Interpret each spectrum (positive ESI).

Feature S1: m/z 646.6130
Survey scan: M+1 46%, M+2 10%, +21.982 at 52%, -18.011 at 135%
strong (>30%): 262.2527 [C18H32N+] 628.6026 [C42H78NO2+ (loss of H2O)]
medium (5-30%): 93.0923 143.8380 228.9622 228.9780 250.2529 [C17H32N+] 264.2695 [C18H34N+] 280.2632 [C18H34NO+] 283.2635 [C18H35O2+] 412.0151 433.7578 610.5908 [C42H76NO+ (loss of 2 H2O)] 646.6063 [precursor]
Which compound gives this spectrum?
C42H80NO3+; most likely C42H79NO3 as [M+H]+. No structure assigned. Class: Fatty Acyls. Estimated probability 0.95. Observed at 8.5 min. CE 23.

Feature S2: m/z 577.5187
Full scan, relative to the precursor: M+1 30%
strong (>30%): 577.5185 [precursor]
weak (<5%): 67.0542 [C5H7+] 69.0699 [C5H9+] 71.0855 [C5H11+] 81.0698 [C6H9+] 83.0855 [C6H11+] 85.1012 [C6H13+] 95.0855 [C7H11+] 97.1011 [C7H13+] 109.1013 [C8H13+] 121.1012 [C9H13+] 123.1168 [C9H15+] 239.2366 [C16H31O+] 265.2526 [C18H33O+]
Which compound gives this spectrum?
The ion is C37H69O4+. Class: Glycerolipids. Estimated probability 1.00. Observed at 8.5 min. CE 23.

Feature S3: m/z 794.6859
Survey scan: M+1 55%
strong (>30%): 264.2683 [C18H34N+] 614.6223 [C42H80NO+ (loss of C6H12O6)] 794.6851 [precursor]
medium (5-30%): 602.6227 [C41H80NO+ (loss of C7H12O6)] 616.6382 [C42H82NO+ (loss of C6H10O6)] 632.6329 [C42H82NO2+ (loss of C6H10O5)]
weak (<5%): 252.2685 [C17H34N+] 282.2789 [C18H36NO+]
Which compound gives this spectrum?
C48H92NO7+; most likely C48H93NO8 as [M+H-H2O]+. No structure assigned. Class: Sphingolipids. Estimated probability 0.99. Observed at 8.6 min. CE 23.

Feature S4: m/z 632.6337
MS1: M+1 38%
strong (>30%): 264.2684 [C18H34N+] 632.6329 [precursor]
medium (5-30%): 252.2684 [C17H34N+] 282.2789 [C18H36NO+] 602.6230 [C41H80NO+ (loss of CH2O)] 614.6224 [C42H80NO+ (loss of H2O)]
Which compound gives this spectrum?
The ion is C42H82NO2+. Class: Sphingolipids. Estimated probability 1.00. Observed at 8.6 min. CE 23.

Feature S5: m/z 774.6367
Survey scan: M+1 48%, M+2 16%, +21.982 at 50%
strong (>30%): 184.0732 [C5H15NO4P+]
medium (5-30%): 774.6380 [precursor]
What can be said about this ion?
C44H89NO7P+; most likely C44H88NO7P as [M+H]+. No structure assigned. Class: Glycerophospholipids. Estimated probability 0.98. Observed at 8.6 min. CE 23.

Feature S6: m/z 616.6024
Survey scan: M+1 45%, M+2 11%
strong (>30%): 250.2527 [C17H32N+] 264.2685 [C18H34N+] 616.6017 [precursor]
medium (5-30%): 252.2686 [C17H34N+] 268.2633 [C17H34NO+] 282.2791 [C18H36NO+] 586.5913 [C40H76NO+ (loss of CH2O)] 598.5914 [C41H76NO+ (loss of H2O)]
Annotation?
[M+H-H2O]+ of Cer 41:2;O2, C41H79NO3 (rule-based lipid annotation). Observed at 8.7 min. CE 23.

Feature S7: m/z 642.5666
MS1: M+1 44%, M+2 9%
strong (>30%): 262.2529 [C18H32N+] 264.2688 [C18H34N+] 425.3628 [C26H49O4+] 453.3938 [C28H53O4+ (loss of C10H23NO2)] 481.4253 [C30H57O4+ (loss of C8H19NO2)]
medium (5-30%): 102.1278 135.0801 [C9H11O+] 191.1071 [C12H15O2+] 228.9701 250.2529 [C17H32N+] 280.2635 [C18H34NO+] 315.6948 397.3320 [C24H45O4+] 624.6083
Annotation?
The ion is C38H76NO6+. Class: Glycerolipids. Estimated probability 1.00. Observed at 8.7 min. CE 23.

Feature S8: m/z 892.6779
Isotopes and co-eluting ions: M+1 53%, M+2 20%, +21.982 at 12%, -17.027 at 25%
strong (>30%): 184.0732 [C5H15NO4P+]
medium (5-30%): 892.6774 [precursor]
What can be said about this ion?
Lipid: PC 44:5 (C52H94NO8P, [M+H]+). Only the total of carbons and double bonds is known. Observed at 8.8 min. CE 23.

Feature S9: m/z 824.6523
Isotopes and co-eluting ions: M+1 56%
strong (>30%): 184.0734 [C5H15NO4P+]
medium (5-30%): 164.0084 683.5943 765.5963 781.5705 824.6583 [precursor]
What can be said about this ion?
Level 3: PC O-40:4 | C48H90NO7P | [M+H]+. Sum composition; the individual chains are not resolved. Observed at 8.8 min. CE 23.

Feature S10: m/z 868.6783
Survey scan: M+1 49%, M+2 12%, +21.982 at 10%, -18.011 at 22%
strong (>30%): 184.0732 [C5H15NO4P+]
medium (5-30%): 868.6779 [precursor]
weak (<5%): 207.9980
Best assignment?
PC 42:3, C50H94NO8P, [M+H]+; phosphatidylcholine by its class-specific fragments. Observed at 8.8 min. CE 23.

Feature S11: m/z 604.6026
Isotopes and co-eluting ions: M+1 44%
strong (>30%): 264.2684 [C18H34N+] 604.6020 [precursor]
medium (5-30%): 252.2685 [C17H34N+] 282.2790 [C18H36NO+] 574.5916 [C39H76NO+ (loss of CH2O)] 586.5917 [C40H76NO+ (loss of H2O)]
Which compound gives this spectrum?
The ion is C40H78NO2+. Class: Sphingolipids. Estimated probability 1.00. Observed at 8.8 min. CE 23.

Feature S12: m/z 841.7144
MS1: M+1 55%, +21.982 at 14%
strong (>30%): 184.0733 [C5H15NO4P+]
weak (<5%): 185.0771
What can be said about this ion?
Lipid: SM 44:2;O2 (C49H97N2O6P, [M+H]+). Observed at 8.8 min. CE 23.

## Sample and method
Organism: Homo sapiens
Instrument: Thermo Orbitrap Exploris 240
Preparation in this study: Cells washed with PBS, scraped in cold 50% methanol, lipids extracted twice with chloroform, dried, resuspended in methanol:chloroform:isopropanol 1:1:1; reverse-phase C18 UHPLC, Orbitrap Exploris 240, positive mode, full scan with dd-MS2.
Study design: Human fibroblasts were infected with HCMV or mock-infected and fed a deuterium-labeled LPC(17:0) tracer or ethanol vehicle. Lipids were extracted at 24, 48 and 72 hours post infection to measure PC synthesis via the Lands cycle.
Sample metadata: time: 72 hours post infection; strain: HFF-hTERT fibroblasts; treatment: HCMV infection (TB40/E-GFP); material: cultured fibroblast cells
Dataset: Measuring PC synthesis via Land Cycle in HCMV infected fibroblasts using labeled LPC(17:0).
